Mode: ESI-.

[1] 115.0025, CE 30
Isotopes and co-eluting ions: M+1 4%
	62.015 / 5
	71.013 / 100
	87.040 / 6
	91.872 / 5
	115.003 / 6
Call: Ion formula C4H3O4-; adduct and structure open. May be an in-source fragment. Confidence 0.92. Retention 9.9 min.
Peak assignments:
  m/z 71.013 C3H3O2-
  m/z 115.003 C4H3O4- precursor

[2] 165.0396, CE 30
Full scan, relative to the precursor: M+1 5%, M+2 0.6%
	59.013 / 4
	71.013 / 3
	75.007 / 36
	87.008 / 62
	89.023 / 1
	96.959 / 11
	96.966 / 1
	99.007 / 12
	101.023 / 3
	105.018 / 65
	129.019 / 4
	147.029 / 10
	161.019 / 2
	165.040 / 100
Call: Ion formula C5H9O6-; adduct and structure open. Likely class: Organooxygen compounds. Confidence 1.00. Retention 9.9 min.
Peak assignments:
  m/z 59.013 C2H3O2-
  m/z 71.013 C3H3O2-
  m/z 75.007 C2H3O3-
  m/z 87.008 C3H3O3-
  m/z 99.007 C4H3O3-
  m/z 101.023 C4H5O3-
  m/z 105.018 C3H5O4-
  m/z 129.019 C5H5O4-
  m/z 147.029 C5H7O5-
  m/z 165.040 C5H9O6- precursor

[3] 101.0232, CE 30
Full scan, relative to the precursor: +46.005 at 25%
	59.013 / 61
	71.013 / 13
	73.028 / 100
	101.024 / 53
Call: Ion formula C4H5O3-; adduct and structure open. Confidence 0.91. Retention 9.9 min.
Peak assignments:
  m/z 59.013 C2H3O2-
  m/z 71.013 C3H3O2-
  m/z 73.028 C3H5O2-
  m/z 101.024 C4H5O3- precursor

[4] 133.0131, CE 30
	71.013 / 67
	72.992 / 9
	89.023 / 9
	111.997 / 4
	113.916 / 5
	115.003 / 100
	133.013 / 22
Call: Ion formula C4H5O5-; adduct and structure open. Confidence 0.92. Retention 9.9 min.
Peak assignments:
  m/z 71.013 C3H3O2-
  m/z 72.992 C2HO3-
  m/z 89.023 C3H5O3-
  m/z 115.003 C4H3O4-
  m/z 133.013 C4H5O5- precursor

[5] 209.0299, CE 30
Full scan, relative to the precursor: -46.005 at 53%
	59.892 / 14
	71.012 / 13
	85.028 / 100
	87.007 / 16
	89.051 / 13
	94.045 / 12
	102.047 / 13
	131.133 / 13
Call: Ion formula C6H9O8-; adduct and structure open. Likely class: Organooxygen compounds. Confidence 0.99. Retention 9.9 min.
Peak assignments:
  m/z 71.012 C3H3O2-
  m/z 85.028 C4H5O2-
  m/z 87.007 C3H3O3-

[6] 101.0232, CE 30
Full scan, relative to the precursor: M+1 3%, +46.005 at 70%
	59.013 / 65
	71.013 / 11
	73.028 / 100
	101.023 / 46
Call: Ion formula C4H5O3-; adduct and structure open. Confidence 0.91. Retention 9.9 min.
Peak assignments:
  m/z 59.013 C2H3O2-
  m/z 71.013 C3H3O2-
  m/z 73.028 C3H5O2-
  m/z 101.023 C4H5O3- precursor

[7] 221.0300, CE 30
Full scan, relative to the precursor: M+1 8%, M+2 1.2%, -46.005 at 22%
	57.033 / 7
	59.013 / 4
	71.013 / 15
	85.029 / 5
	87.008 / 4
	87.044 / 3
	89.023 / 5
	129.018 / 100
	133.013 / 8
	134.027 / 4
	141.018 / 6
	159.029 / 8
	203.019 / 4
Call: Ion formula C7H9O8-; adduct and structure open. Confidence 1.00. Retention 9.8 min.
Peak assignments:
  m/z 57.033 C3H5O-
  m/z 71.013 C3H3O2-
  m/z 85.029 C4H5O2-
  m/z 89.023 C3H5O3-
  m/z 129.018 C5H5O4-
  m/z 133.013 C4H5O5-
  m/z 141.018 C6H5O4-
  m/z 159.029 C6H7O5-

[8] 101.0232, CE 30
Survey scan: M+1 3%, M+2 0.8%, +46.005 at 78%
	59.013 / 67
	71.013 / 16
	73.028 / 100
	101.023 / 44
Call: Ion formula C4H5O3-; adduct and structure open. Confidence 0.91. Retention 9.8 min.
Peak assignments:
  m/z 59.013 C2H3O2-
  m/z 71.013 C3H3O2-
  m/z 73.028 C3H5O2-
  m/z 101.023 C4H5O3- precursor

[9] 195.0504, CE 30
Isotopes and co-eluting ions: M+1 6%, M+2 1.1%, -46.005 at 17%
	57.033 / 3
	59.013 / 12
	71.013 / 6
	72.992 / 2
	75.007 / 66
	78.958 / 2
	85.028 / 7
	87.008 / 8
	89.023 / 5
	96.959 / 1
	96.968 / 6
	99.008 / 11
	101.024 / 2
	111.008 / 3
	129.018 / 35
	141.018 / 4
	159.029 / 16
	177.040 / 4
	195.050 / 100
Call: Formula C6H12O7, ion [M-H]-. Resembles Gluconic acid (O=C(O)C(O)C(O)C(O)C(O)CO) but not peak for peak; possibly an isomer. Class: Organic oxygen compounds > Organooxygen compounds. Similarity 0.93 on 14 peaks. Retention 9.8 min.
Peak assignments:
  m/z 57.033 C3H5O-
  m/z 59.013 C2H3O2-
  m/z 71.013 C3H3O2-
  m/z 72.992 C2HO3-
  m/z 75.007 C2H3O3-
  m/z 85.028 C4H5O2-
  m/z 87.008 C3H3O3-
  m/z 89.023 C3H5O3-
  m/z 99.008 C4H3O3-
  m/z 101.024 C4H5O3-
  m/z 111.008 C5H3O3-
  m/z 129.018 C5H5O4-
  m/z 141.018 C6H5O4-
  m/z 159.029 C6H7O5-
  m/z 177.040 C6H9O6-
  m/z 195.050 C6H11O7- precursor

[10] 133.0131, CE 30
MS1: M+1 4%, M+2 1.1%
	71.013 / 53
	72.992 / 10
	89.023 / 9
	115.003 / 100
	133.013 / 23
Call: Ion formula C4H5O5-; adduct and structure open. Confidence 0.92. Retention 9.8 min.
Peak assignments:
  m/z 71.013 C3H3O2-
  m/z 72.992 C2HO3-
  m/z 89.023 C3H5O3-
  m/z 115.003 C4H3O4-
  m/z 133.013 C4H5O5- precursor

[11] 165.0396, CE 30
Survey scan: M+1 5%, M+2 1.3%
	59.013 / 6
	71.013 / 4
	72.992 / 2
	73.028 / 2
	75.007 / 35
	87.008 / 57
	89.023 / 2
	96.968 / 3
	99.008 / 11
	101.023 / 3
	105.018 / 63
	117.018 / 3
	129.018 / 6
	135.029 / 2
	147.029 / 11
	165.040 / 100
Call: Ion formula C5H9O6-; adduct and structure open. Likely class: Organooxygen compounds. Confidence 1.00. Retention 9.8 min.
Peak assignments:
  m/z 59.013 C2H3O2-
  m/z 71.013 C3H3O2-
  m/z 75.007 C2H3O3-
  m/z 87.008 C3H3O3-
  m/z 99.008 C4H3O3-
  m/z 101.023 C4H5O3-
  m/z 105.018 C3H5O4-
  m/z 117.018 C4H5O4-
  m/z 129.018 C5H5O4-
  m/z 147.029 C5H7O5-
  m/z 165.040 C5H9O6- precursor

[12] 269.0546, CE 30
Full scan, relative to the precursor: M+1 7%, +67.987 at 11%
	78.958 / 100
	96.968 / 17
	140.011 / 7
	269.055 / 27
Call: Likely formula C7H15N2O7P ([M-H]-, ion C7H14N2O7P-). Likely class: Carboxylic acids and derivatives. Confidence 0.99. Retention 9.9 min.
Ranked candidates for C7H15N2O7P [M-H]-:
  18% NC(CCC(=O)NCCOP(=O)(O)O)C(=O)O (in silico)
  82% none of these
Peak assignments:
  m/z 78.958 O3P-
  m/z 96.968 H2O4P-
  m/z 140.011 C2H7NO4P-

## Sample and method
Organism: Arabidopsis thaliana
Acquired on: Thermo Q Exactive HF hybrid Orbitrap
Method: HILIC amide, negative mode
Material: plant tissue
Data set: Arabidopsis Nit1 knockout metabolomics
Accession: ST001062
